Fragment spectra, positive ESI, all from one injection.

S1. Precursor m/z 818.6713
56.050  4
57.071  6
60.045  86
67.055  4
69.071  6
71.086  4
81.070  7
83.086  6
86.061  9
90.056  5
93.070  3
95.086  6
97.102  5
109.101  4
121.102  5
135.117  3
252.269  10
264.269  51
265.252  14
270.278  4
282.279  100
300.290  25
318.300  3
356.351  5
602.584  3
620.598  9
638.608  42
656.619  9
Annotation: Likely formula C46H91NO10 ([M+H]+, ion C46H92NO10+). Class: Sphingolipids. tR 6.6 min.
Annotated peaks: 56.050: C3H6N+; 57.071: C4H9+; 60.045: C2H6NO+; 67.055: C5H7+; 69.071: C5H9+; 81.070: C6H9+; 83.086: C6H11+; 86.061: C4H8NO+; 90.056: C3H8NO2+; 95.086: C7H11+; 97.102: C7H13+; 109.101: C8H13+; 121.102: C9H13+; 252.269: C17H34N+; 264.269: C18H34N+; 265.252: C18H33O+; 282.279: C18H36NO+; 300.290: C18H38NO2+; 620.598: C40H78NO3+ loss of C6H14O7; 638.608: C40H80NO4+ loss of C6H12O6; 656.619: C40H82NO5+ loss of C6H10O5

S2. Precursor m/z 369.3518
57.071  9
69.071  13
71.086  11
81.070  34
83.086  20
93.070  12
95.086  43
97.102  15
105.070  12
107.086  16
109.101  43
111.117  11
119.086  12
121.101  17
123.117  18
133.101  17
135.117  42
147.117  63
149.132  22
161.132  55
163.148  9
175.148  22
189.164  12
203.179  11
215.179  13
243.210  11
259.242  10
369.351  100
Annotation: Ion formula C27H45+; adduct and structure open. Class: Steroids and steroid derivatives. tR 6.7 min.
Annotated peaks: 57.071: C4H9+; 69.071: C5H9+; 71.086: C5H11+; 81.070: C6H9+; 83.086: C6H11+; 93.070: C7H9+; 95.086: C7H11+; 97.102: C7H13+; 105.070: C8H9+; 107.086: C8H11+; 109.101: C8H13+; 111.117: C8H15+; 119.086: C9H11+; 121.101: C9H13+; 123.117: C9H15+; 133.101: C10H13+; 135.117: C10H15+; 147.117: C11H15+; 149.132: C11H17+; 161.132: C12H17+; 163.148: C12H19+; 175.148: C13H19+ loss of C14H26; 189.164: C14H21+ loss of C13H24; 203.179: C15H23+ loss of C12H22; 215.179: C16H23+ loss of C11H22; 243.210: C18H27+ loss of C9H18; 259.242: C19H31+ loss of C8H14; 369.351: C27H45+ precursor

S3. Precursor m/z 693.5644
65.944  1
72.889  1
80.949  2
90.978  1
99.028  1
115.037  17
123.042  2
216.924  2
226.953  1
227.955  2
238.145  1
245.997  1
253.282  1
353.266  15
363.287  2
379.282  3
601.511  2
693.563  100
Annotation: No confident match or formula. tR 7.0 min.

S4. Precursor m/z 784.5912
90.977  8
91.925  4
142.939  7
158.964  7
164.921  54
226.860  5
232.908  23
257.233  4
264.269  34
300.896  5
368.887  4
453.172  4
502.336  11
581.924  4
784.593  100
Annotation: No annotation. tR 7.0 min.

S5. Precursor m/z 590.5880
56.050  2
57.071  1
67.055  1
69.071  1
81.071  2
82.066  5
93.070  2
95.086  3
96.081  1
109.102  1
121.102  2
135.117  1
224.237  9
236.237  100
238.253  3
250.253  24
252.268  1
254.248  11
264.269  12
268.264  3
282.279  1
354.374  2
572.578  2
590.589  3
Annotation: Ion formula C39H76NO2+; adduct and structure open. Class: Sphingolipids. tR 7.1 min.
Annotated peaks: 82.066: C5H8N+; 224.237: C15H30N+; 236.237: C16H30N+; 250.253: C17H32N+; 254.248: C16H32NO+; 264.269: C18H34N+; 590.589: C39H76NO2+ precursor

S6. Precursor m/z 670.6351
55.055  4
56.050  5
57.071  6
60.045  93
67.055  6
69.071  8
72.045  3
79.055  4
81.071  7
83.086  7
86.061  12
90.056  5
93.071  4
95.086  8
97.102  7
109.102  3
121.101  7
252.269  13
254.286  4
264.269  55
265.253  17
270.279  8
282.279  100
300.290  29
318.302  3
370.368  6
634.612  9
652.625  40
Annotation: Likely formula C41H83NO5 ([M+H]+, ion C41H84NO5+). Class: Sphingolipids. tR 7.2 min.
Annotated peaks: 56.050: C3H6N+; 57.071: C4H9+; 60.045: C2H6NO+; 67.055: C5H7+; 69.071: C5H9+; 81.071: C6H9+; 83.086: C6H11+; 86.061: C4H8NO+; 90.056: C3H8NO2+; 93.071: C7H9+; 95.086: C7H11+; 97.102: C7H13+; 121.101: C9H13+; 252.269: C17H34N+; 264.269: C18H34N+; 265.253: C18H33O+; 270.279: C17H36NO+; 282.279: C18H36NO+; 300.290: C18H38NO2+; 370.368: C23H48NO2+; 634.612: C41H80NO3+ loss of 2 H2O; 652.625: C41H82NO4+ loss of H2O

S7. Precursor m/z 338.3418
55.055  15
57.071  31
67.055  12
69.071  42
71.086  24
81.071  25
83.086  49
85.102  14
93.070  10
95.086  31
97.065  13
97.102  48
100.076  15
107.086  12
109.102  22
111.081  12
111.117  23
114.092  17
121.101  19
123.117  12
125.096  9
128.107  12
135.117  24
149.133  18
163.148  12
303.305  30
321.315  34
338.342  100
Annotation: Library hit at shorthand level: FA 22:1 amide | C22H43NO | [M+H]+. The chain is known only by its carbons and double bonds. Compound class: fatty acid amide. tR 7.3 min.
Annotated peaks: 55.055: C4H7+; 57.071: C4H9+; 67.055: C5H7+; 69.071: C5H9+; 71.086: C5H11+; 81.071: C6H9+; 83.086: C6H11+; 85.102: C6H13+; 93.070: C7H9+; 95.086: C7H11+; 97.065: C6H9O+; 97.102: C7H13+; 100.076: C5H10NO+; 107.086: C8H11+; 109.102: C8H13+; 111.081: C7H11O+; 111.117: C8H15+; 114.092: C6H12NO+; 121.101: C9H13+; 123.117: C9H15+; 125.096: C8H13O+; 128.107: C7H14NO+; 135.117: C10H15+; 149.133: C11H17+ loss of C11H27NO; 163.148: C12H19+ loss of C10H25NO; 303.305: C22H39+ loss of H2O + NH3; 321.315: C22H41O+ loss of NH3; 338.342: C22H44NO+ precursor

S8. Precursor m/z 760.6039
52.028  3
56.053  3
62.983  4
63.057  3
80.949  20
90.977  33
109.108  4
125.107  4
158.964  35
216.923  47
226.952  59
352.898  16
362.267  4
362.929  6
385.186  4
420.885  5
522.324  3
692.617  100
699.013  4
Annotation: Unknown. tR 7.3 min.

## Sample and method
Sample origin: Mus musculus
Instrument: Q Exactive
Preparation in this study: Fecal extracts and synthetic bile acid standards analysed by LC-MS/MS on a Q Exactive; some samples spiked with standards at 0.3 uM.
Material: feces
Genotype: ApoE knockout
Treatment: no spike-in
Dataset: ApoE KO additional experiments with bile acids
Tags: Fecal, Mice, Bile acids
